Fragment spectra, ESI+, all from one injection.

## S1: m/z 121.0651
- 121.065 [100] C8H9O+ precursor
- 105.044 [2]
- 104.057 [1]
- 103.054 [15] C8H7+ (loss of H2O)
- 102.045 [1]
- 95.049 [3] C6H7O+ (loss of C2H2)
- 94.073 [1]
- 93.070 [10] C7H9+ (loss of CO)
- 92.057 [1]
- 91.054 [12] C7H7+ (loss of CH2O)
- 78.045 [1]
- 77.038 [8] C6H5+ (loss of C2H4O)
-> Composition C8H9O+; not identified further. Eluted at 0.6 min.

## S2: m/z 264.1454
- 247.137 [18]
- 246.135 [100] C11H20NO5+ (loss of H2O)
- 246.085 [4]
- 229.126 [11]
- 228.125 [54] C11H18NO4+ (loss of 2 H2O)
- 219.143 [4]
- 218.139 [23] C10H20NO4+ (loss of CH2O2)
- 200.129 [47] C10H18NO3+ (loss of CH2O2 + H2O)
- 193.005 [3]
- 190.066 [3]
- 186.058 [3]
- 182.120 [13]
- 144.067 [3]
- 132.103 [7] C6H14NO2+
- 131.058 [9]
- 131.002 [3]
- 129.111 [3]
- 128.106 [6]
- 122.096 [3]
- 99.044 [5] C5H7O2+
- 87.031 [7]
- 86.097 [10] C5H12N+
-> Likely formula C11H21NO6 ([M+H]+, ion C11H22NO6+). Eluted at 0.8 min.
Possible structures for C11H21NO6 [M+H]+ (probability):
0.19 CC(C)CC(NCC(=O)C(O)C(O)CO)C(=O)O
0.06 CC(C)CC(NCC1(O)OCC(O)C1O)C(=O)O (in silico)
0.75 not listed

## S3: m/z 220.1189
- 220.120 [100] C9H18NO5+ precursor
- 207.056 [2]
- 203.111 [5]
- 202.108 [49] C9H16NO4+ (loss of H2O)
- 191.055 [2]
- 185.101 [2]
- 184.098 [22] C9H14NO3+ (loss of 2 H2O)
- 160.097 [3] C7H14NO3+ (loss of C2H4O2)
- 142.086 [2] C7H12NO2+ (loss of C2H6O3)
- 131.073 [2]
- 124.075 [3]
- 116.034 [12] C4H6NO3+
- 103.075 [4] C5H11O2+
- 100.038 [2]
- 99.047 [2]
- 98.025 [8] C4H4NO2+
- 95.049 [5] C6H7O+
- 91.062 [3]
- 90.055 [71] C3H8NO2+
- 87.079 [2]
- 85.064 [2]
- 83.049 [2]
-> [M+H]+ of pantothenic acid (C9H17NO5); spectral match. CC(C)(CO)C(O)C(=O)NCCC(=O)O. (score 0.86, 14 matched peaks). Eluted at 2.4 min.

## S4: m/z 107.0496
- 107.051 [100] C7H7O+ precursor
- 80.988 [5]
- 79.054 [86] C6H7+ (loss of CO)
- 77.037 [9]
-> Composition C7H7O+; not identified further. Eluted at 1.1 min.

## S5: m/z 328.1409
- 311.134 [23]
- 310.129 [100] C15H20NO6+ (loss of H2O)
- 292.121 [36]
- 283.094 [7]
- 264.121 [20]
- 244.097 [7] C14H14NO3+ (loss of CH8O4)
- 183.115 [6]
- 168.083 [10]
- 166.084 [17]
- 158.097 [6] C11H12N+
- 156.084 [7]
- 149.061 [13] C9H9O2+
- 144.082 [9] C10H10N+
- 143.059 [9]
- 134.096 [8] C9H12N+
- 132.079 [8]
- 131.068 [8]
- 127.039 [6] C6H7O3+
- 120.079 [16]
- 117.055 [9] C5H9O3+
- 103.055 [6] C8H7+
- 94.071 [6]
-> Composition C15H22NO7+; not identified further. Eluted at 1.3 min.

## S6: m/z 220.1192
- 220.119 [100] C9H18NO5+ precursor
- 203.109 [5]
- 202.108 [45] C9H16NO4+ (loss of H2O)
- 185.100 [4]
- 184.098 [23] C9H14NO3+ (loss of 2 H2O)
- 176.110 [2]
- 172.097 [2]
- 166.088 [2]
- 160.096 [2] C7H14NO3+ (loss of C2H4O2)
- 156.102 [2] C8H14NO2+ (loss of CH2O2 + H2O)
- 142.087 [5] C7H12NO2+ (loss of C2H6O3)
- 124.078 [6]
- 116.035 [12] C4H6NO3+
- 103.076 [4] C5H11O2+
- 98.025 [3]
- 95.049 [5] C6H7O+
- 91.057 [4]
- 90.055 [67] C3H8NO2+
- 87.079 [3]
-> Level 2: pantothenic acid | C9H17NO5 | [M+H]+ | CC(C)(CO)C(O)C(=O)NCCC(=O)O. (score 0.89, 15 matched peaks). Eluted at 2.4 min.

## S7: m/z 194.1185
- 194.119 [46] C11H16NO2+ precursor
- 183.023 [8]
- 178.981 [5]
- 172.980 [4]
- 165.012 [6]
- 161.081 [11]
- 149.105 [5]
- 148.991 [4]
- 143.070 [9]
- 142.888 [5]
- 134.973 [4]
- 128.986 [5]
- 122.064 [7]
- 121.066 [100] C8H9O+ (loss of C3H7NO)
- 120.080 [4]
- 115.074 [4]
- 106.027 [5]
- 103.052 [4]
- 95.062 [5]
- 88.952 [4]
- 84.960 [11]
- 82.063 [4]
-> Composition C11H16NO2+; not identified further. Eluted at 0.9 min.

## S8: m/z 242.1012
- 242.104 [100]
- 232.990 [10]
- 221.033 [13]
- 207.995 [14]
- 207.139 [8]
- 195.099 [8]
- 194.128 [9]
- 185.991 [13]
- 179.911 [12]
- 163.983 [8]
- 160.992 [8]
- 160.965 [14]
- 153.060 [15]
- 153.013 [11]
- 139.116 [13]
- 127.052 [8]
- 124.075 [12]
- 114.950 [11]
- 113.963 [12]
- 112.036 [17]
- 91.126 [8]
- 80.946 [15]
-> Unknown. Eluted at 2.3 min.

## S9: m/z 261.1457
- 261.146 [37] C11H21N2O5+ precursor
- 245.121 [4]
- 244.120 [26] C11H18NO5+ (loss of NH3)
- 243.134 [4] C11H19N2O4+ (loss of H2O)
- 199.116 [3]
- 198.114 [21] C10H16NO3+ (loss of CH5NO2)
- 180.097 [2]
- 169.085 [2]
- 152.108 [4] C9H14NO+
- 142.052 [7]
- 133.105 [12]
- 132.102 [100] C6H14NO2+
- 130.051 [18] C5H8NO3+
- 121.065 [2]
- 114.056 [2]
- 102.056 [3] C4H8NO2+
- 87.099 [5]
- 86.096 [85] C5H12N+
- 86.061 [2] C4H8NO+
- 85.047 [2]
- 84.044 [54] C4H6NO+
-> Putatively gamma-Glutamylleucine (C11H20N2O5, [M+H]+): CC(C)CC(NC(=O)CCC(N)C(=O)O)C(=O)O Regioisomers cannot be ruled out by MS2. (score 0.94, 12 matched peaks). Eluted at 2.6 min.

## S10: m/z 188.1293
- 188.126 [21]
- 170.969 [3]
- 165.959 [4]
- 165.172 [3]
- 143.128 [6]
- 142.123 [100] C8H16NO+ (loss of CH2O2)
- 141.962 [4]
- 131.975 [7]
- 130.967 [4]
- 129.054 [3]
- 116.952 [4]
- 113.965 [4]
- 113.058 [5]
- 100.074 [15]
- 96.974 [3]
- 95.072 [4]
- 95.047 [4]
- 90.053 [3]
- 86.096 [4]
- 86.060 [9] C4H8NO+
- 85.086 [4]
- 84.960 [10]
-> Likely formula C9H17NO3 ([M+H]+, ion C9H18NO3+). Eluted at 0.8 min.

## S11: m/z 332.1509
- 233.081 [9] C13H13O4+ (loss of C5H9NO)
- 166.089 [6]
- 157.141 [2]
- 150.065 [10]
- 149.061 [100] C9H9O2+
- 122.061 [2]
- 120.082 [8]
- 105.033 [17] C7H5O+ benzoyl
-> [M+NH4]+ of C18H18O5: Diethylene glycol dibenzoate, O=C(OCCOCCOC(=O)c1ccccc1)c1ccccc1. Eluted at 1.2 min.
Possible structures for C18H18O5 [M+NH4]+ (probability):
0.94 Diethylene glycol dibenzoate, O=C(OCCOCCOC(=O)c1ccccc1)c1ccccc1
0.06 not listed

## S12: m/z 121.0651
- 121.065 [100] C8H9O+ precursor
- 105.044 [3]
- 104.057 [1]
- 103.055 [16] C8H7+ (loss of H2O)
- 102.046 [1]
- 95.049 [3] C6H7O+ (loss of C2H2)
- 93.070 [11] C7H9+ (loss of CO)
- 91.054 [9] C7H7+ (loss of CH2O)
- 77.039 [4] C6H5+ (loss of C2H4O)
-> Composition C8H9O+; not identified further. Eluted at 0.5 min.

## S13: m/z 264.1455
- 264.143 [9] C11H22NO6+ precursor
- 247.138 [8]
- 246.135 [100] C11H20NO5+ (loss of H2O)
- 229.126 [4]
- 228.125 [38]
- 218.140 [12] C10H20NO4+ (loss of CH2O2)
- 201.127 [3]
- 200.129 [43] C10H18NO3+ (loss of CH2O2 + H2O)
- 186.060 [3]
- 182.118 [8] C10H16NO2+ (loss of CH6O4)
- 164.107 [4]
- 145.078 [5]
- 133.106 [6]
- 132.102 [82] C6H14NO2+
- 132.072 [3]
- 131.059 [7]
- 126.055 [5] C6H8NO2+
- 101.060 [4] C5H9O2+
- 98.094 [4]
- 88.040 [5] C3H6NO2+
- 87.032 [6]
- 86.096 [57] C5H12N+
-> Likely formula C11H21NO6 ([M+H]+, ion C11H22NO6+). Eluted at 0.6 min.
Possible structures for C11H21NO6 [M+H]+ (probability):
0.08 CC(C)CC(NCC(=O)C(O)C(O)CO)C(=O)O
0.03 CC(C)CC(NC1OC(CO)C(O)C1O)C(=O)O (in silico)
0.03 CC(C)CC(NC(=O)CC(O)C(O)CO)C(=O)O (in silico)
0.86 not listed

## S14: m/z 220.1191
- 220.119 [100] C9H18NO5+ precursor
- 203.112 [6]
- 202.109 [52] C9H16NO4+ (loss of H2O)
- 185.102 [2]
- 184.098 [25] C9H14NO3+ (loss of 2 H2O)
- 175.114 [2]
- 174.117 [2]
- 160.098 [3] C7H14NO3+ (loss of C2H4O2)
- 142.086 [6] C7H12NO2+ (loss of C2H6O3)
- 124.077 [12] C7H10NO+ (loss of C2H8O4)
- 116.035 [15] C4H6NO3+
- 113.061 [4] C6H9O2+
- 103.076 [4] C5H11O2+
- 98.023 [3]
- 96.080 [2]
- 95.048 [2]
- 91.058 [4]
- 90.055 [78] C3H8NO2+
- 87.080 [3] C5H11O+
- 85.064 [5]
-> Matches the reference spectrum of pantothenic acid. Formula C9H17NO5, ion [M+H]+, structure OC(C(=O)NCCC(=O)O)C(C)(C)CO. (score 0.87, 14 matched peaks). Eluted at 2.5 min.

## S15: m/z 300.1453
- 300.147 [12] C14H22NO6+ precursor
- 284.143 [7]
- 283.138 [7]
- 282.135 [92] C14H20NO5+ (loss of H2O)
- 264.126 [2]
- 263.091 [2]
- 255.110 [3]
- 169.072 [3]
- 168.061 [3]
- 162.079 [2]
- 150.090 [7]
- 144.068 [4]
- 138.088 [7]
- 137.045 [2]
- 122.067 [5]
- 121.065 [100] C8H9O+
- 103.056 [4]
- 93.069 [7] C7H9+
- 91.054 [4]
- 87.099 [2]
- 86.098 [3]
- 77.039 [3]
-> Likely formula C14H21NO6 ([M+H]+, ion C14H22NO6+). Eluted at 0.6 min.
Possible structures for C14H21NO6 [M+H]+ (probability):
0.06 Oc1ccc(CCNCC2(O)OCC(O)C(O)C2O)cc1 (in silico)
0.05 OCC1OC(O)(CNCCc2ccc(O)cc2)C(O)C1O (in silico)
0.89 not listed

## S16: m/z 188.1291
- 188.130 [23] C9H18NO3+ precursor
- 167.036 [4]
- 160.130 [4]
- 159.977 [4]
- 146.082 [13] C6H12NO3+ (loss of C3H6)
- 144.998 [4]
- 144.979 [5]
- 143.994 [5]
- 143.127 [7]
- 142.124 [100] C8H16NO+ (loss of CH2O2)
- 129.104 [4]
- 128.067 [4]
- 126.099 [4]
- 126.057 [4]
- 107.084 [4]
- 100.993 [3]
- 97.969 [4]
- 87.061 [4]
- 86.061 [12] C4H8NO+
- 84.958 [7]
- 84.065 [4]
- 82.065 [6] C5H8N+
-> Likely formula C9H17NO3 ([M+H]+, ion C9H18NO3+). Eluted at 0.8 min.

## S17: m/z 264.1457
- 264.146 [4] C11H22NO6+ precursor
- 247.137 [5]
- 246.136 [40]
- 228.124 [12] C11H18NO4+ (loss of 2 H2O)
- 218.141 [7]
- 201.132 [2]
- 200.129 [16] C10H18NO3+ (loss of CH2O2 + H2O)
- 182.118 [4]
- 133.105 [8]
- 132.102 [100] C6H14NO2+
- 131.058 [3]
- 126.055 [3]
- 87.031 [2]
- 86.097 [58] C5H12N+
-> Likely formula C11H21NO6 ([M+H]+, ion C11H22NO6+). Likely class: Carboxylic acids and derivatives. Eluted at 0.6 min.
Possible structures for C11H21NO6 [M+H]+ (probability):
0.08 CC(C)CC(NCC(=O)C(O)C(O)CO)C(=O)O
0.03 CC(C)CC(NC1OC(CO)C(O)C1O)C(=O)O (in silico)
0.03 CC(C)CC(NC(=O)CC(O)C(O)CO)C(=O)O (in silico)
0.86 not listed

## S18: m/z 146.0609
- 146.061 [65] C9H8NO+ precursor
- 130.041 [5]
- 129.067 [4]
- 127.078 [3]
- 127.038 [4]
- 119.048 [11]
- 118.065 [100] C8H8N+ (loss of CO)
- 117.059 [8]
- 117.037 [5]
- 116.050 [5] C8H6N+ (loss of CH2O)
- 115.004 [6]
- 111.041 [5]
- 110.975 [7]
- 110.062 [6]
- 104.053 [4]
- 101.081 [8]
- 100.077 [4]
- 99.044 [4]
- 91.056 [7]
- 86.095 [8]
- 84.081 [6]
- 77.006 [4]
-> Composition C9H8NO+; not identified further. Eluted at 2.5 min.

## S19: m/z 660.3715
- 660.371 [100] C32H50N7O8+ precursor
- 545.318 [6]
- 506.300 [16]
- 449.259 [20]
- 448.258 [69]
- 420.263 [10]
- 349.189 [16] C17H25N4O4+
- 294.182 [9] C15H24N3O3+
- 266.185 [7]
- 252.136 [19] C12H18N3O3+
- 213.124 [47] C10H17N2O3+
- 209.129 [6] C11H17N2O2+
- 195.113 [9] C10H15N2O2+
- 188.127 [6]
- 185.078 [6]
- 169.132 [7]
- 167.119 [6] C9H15N2O+
- 155.082 [44] C7H11N2O2+
- 127.087 [34] C6H11N2O+
- 126.056 [11] C6H8NO2+
- 116.071 [6] C5H10NO2+
- 86.095 [6]
-> Likely formula C32H49N7O8 ([M+H]+, ion C32H50N7O8+). Eluted at 2.7 min.
Possible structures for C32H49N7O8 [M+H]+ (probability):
0.15 CC(C)C(NC(=O)C1CCCN1C(=O)C1CCCN1C(=O)C1CCCN1C(=O)CN)C(=O)N1CCCC1C(=O)N1CCCC1C(=O)O (in silico)
0.85 not listed

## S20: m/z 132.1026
- 132.103 [63] C6H14NO2+ precursor
- 114.091 [19] C6H12NO+ (loss of H2O)
- 86.096 [100] C5H12N+ (loss of CH2O2)
- 86.074 [7]
- 84.960 [15]
-> Likely formula C6H13NO2 ([M+H]+, ion C6H14NO2+). Eluted at 1.7 min.
Possible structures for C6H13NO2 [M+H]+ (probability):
0.10 Leucine, CC(C)CC(N)C(=O)O
0.90 not listed

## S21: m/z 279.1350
- 279.135 [30] C14H19N2O4+ precursor
- 262.109 [5] C14H16NO4+ (loss of NH3)
- 147.046 [4]
- 137.080 [6]
- 136.077 [100] C8H10NO+ tyrosine immonium
- 120.082 [2] C8H10N+ phenylalanine immonium
- 119.049 [9] C8H7O+
- 117.074 [5]
- 116.071 [85] C5H10NO2+
- 114.056 [3] C5H8NO2+
- 91.054 [8] C7H7+ benzyl/tropylium
- 86.097 [2] C5H12N+
-> [M+H]+, C14H18N2O4, O=C(C(N)Cc1ccc(O)cc1)N1CCCC1C(=O)O, tyrosyl-proline [level 2] No standard was run, so an isomer is possible. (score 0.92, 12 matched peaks). Eluted at 2.6 min.

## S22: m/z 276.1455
- 276.146 [81] C12H22NO6+ precursor
- 259.135 [26]
- 258.134 [84] C12H20NO5+ (loss of H2O)
- 257.155 [18]
- 248.151 [15] C11H22NO5+ (loss of CO)
- 230.139 [100] C11H20NO4+ (loss of CH2O2)
- 223.144 [18]
- 212.129 [18] C11H18NO3+ (loss of CH2O2 + H2O)
- 207.020 [25]
- 161.068 [21]
- 144.103 [20] C7H14NO2+
- 142.125 [19]
- 138.055 [51] C7H8NO2+
- 134.979 [14]
- 132.101 [46]
- 129.104 [15]
- 127.045 [23]
- 126.053 [20]
- 125.068 [25]
- 125.045 [13] C3H9O5+
- 120.069 [13]
- 86.096 [33] C5H12N+
-> Composition C12H22NO6+; not identified further. Likely class: Carboxylic acids and derivatives. Eluted at 0.6 min.

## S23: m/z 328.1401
- 311.139 [46]
- 310.129 [100] C15H20NO6+ (loss of H2O)
- 310.017 [8]
- 292.118 [53] C15H18NO5+ (loss of 2 H2O)
- 264.124 [32] C14H18NO4+ (loss of CH2O2 + H2O)
- 246.114 [9] C14H16NO3+ (loss of CH6O4)
- 244.096 [8]
- 195.057 [8]
- 167.094 [11] C9H13NO2+•
- 166.085 [15]
- 163.087 [9]
- 161.070 [15]
- 158.058 [9]
- 149.061 [37] C9H9O2+
- 132.083 [37]
- 130.064 [9]
- 120.082 [38] C8H10N+
- 115.055 [8] C9H7+
- 105.032 [16]
- 100.077 [10] C5H10NO+
- 99.045 [9] C5H7O2+
- 91.054 [15] C7H7+
-> Likely formula C15H21NO7 ([M+H]+, ion C15H22NO7+). Eluted at 1.3 min.
Possible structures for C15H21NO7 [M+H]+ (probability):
0.14 O=CC(NC(Cc1ccccc1)C(=O)O)C(O)C(O)C(O)CO
0.04 NC(Cc1ccccc1)C(=O)OC(C=O)C(O)C(O)C(O)CO
0.82 not listed

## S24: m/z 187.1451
- 187.145 [100] C9H19N2O2+ precursor
- 170.063 [5]
- 169.135 [7] C9H17N2O+ (loss of H2O)
- 146.139 [5]
- 145.135 [92] C7H17N2O+ (loss of C2H2O)
- 129.111 [4]
- 128.107 [59] C7H14NO+ (loss of C2H5NO)
- 118.065 [2]
- 86.096 [48] C5H12N+
-> [M+H]+ of C9H18N2O2: N-(5-acetamidopentyl)acetamide, CC(=O)NCCCCCNC(C)=O. Eluted at 2.6 min.
Possible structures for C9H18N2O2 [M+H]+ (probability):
0.99 N-(5-acetamidopentyl)acetamide, CC(=O)NCCCCCNC(C)=O
0.01 not listed

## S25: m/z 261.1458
- 261.146 [53] C11H21N2O5+ precursor
- 245.111 [3]
- 244.118 [25] C11H18NO5+ (loss of NH3)
- 243.132 [2]
- 215.139 [3]
- 198.113 [34] C10H16NO3+ (loss of CH5NO2)
- 180.102 [4]
- 170.119 [6] C9H16NO2+ (loss of C2H5NO3)
- 168.102 [2]
- 156.079 [2]
- 152.104 [3]
- 142.053 [3]
- 133.106 [7]
- 132.103 [100] C6H14NO2+
- 130.050 [24] C5H8NO3+
- 121.066 [11]
- 112.041 [2]
- 102.055 [3] C4H8NO2+
- 87.101 [5]
- 86.096 [95] C5H12N+
- 85.047 [3]
- 84.044 [56] C4H6NO+
-> [M+H]+, C11H20N2O5, CC(C)CC(NC(=O)CCC(N)C(=O)O)C(=O)O, gamma-Glutamylleucine [level 2] A positional isomer or stereoisomer could give the same spectrum. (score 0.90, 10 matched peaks). Eluted at 2.6 min.

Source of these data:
Organism: Homo sapiens
Mass spectrometer: maXis
Clinical group: rotavirus vaccine responder
Material: stool
Cesarean delivery: Yes
Extract: 90% ethanol
Treatment: antibiotic use: Never
Project: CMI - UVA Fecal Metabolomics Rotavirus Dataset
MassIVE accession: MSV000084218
